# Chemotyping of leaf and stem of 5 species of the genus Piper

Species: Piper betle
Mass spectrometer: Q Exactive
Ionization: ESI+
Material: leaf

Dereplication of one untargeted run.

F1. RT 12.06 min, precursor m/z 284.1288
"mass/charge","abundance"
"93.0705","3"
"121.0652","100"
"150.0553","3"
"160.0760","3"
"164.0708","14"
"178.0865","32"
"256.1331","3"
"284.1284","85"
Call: Ion formula C17H18NO3+; adduct and structure open. Estimated probability 0.99.
Assigned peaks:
m/z 284.1284 C17H18NO3+ (precursor)
m/z 178.0865 C10H12NO2+
m/z 164.0708 C9H10NO2+
m/z 121.0652 C8H9O+

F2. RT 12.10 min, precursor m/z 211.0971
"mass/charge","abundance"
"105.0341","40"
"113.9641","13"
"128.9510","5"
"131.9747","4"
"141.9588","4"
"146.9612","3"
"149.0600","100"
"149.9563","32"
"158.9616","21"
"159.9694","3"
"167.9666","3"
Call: Ion C11H15O4+, likely [M+H]+ of C11H14O4; structure open. Estimated probability 0.94.
Ranked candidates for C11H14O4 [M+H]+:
2-(2-Hydroxyethoxy)ethyl benzoate, O=C(OCCOCCO)c1ccccc1 (0.43)
something else (0.57)
Assigned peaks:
m/z 149.0600 C9H9O2+ (loss of C2H6O2)
m/z 105.0341 C7H5O+

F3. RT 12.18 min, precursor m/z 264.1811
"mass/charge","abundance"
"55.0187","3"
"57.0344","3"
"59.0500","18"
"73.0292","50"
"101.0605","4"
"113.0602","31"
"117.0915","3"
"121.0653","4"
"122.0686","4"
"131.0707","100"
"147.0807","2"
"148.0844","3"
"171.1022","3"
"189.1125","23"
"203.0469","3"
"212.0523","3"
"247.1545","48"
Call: Ion C12H26NO5+, likely [M+NH4]+ of C12H22O5; structure open. Estimated probability 0.96.
Ranked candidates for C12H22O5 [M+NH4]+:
O=C1CCOCCCOCCCOCCCO1 (in silico) (0.15)
something else (0.85)
Assigned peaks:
m/z 247.1545 C12H23O5+ (loss of NH3)
m/z 189.1125 C9H17O4+ (loss of C3H9NO)
m/z 131.0707 C6H11O3+
m/z 113.0602 C6H9O2+
m/z 101.0605 C5H9O2+
m/z 73.0292 C3H5O2+
m/z 59.0500 C3H7O+
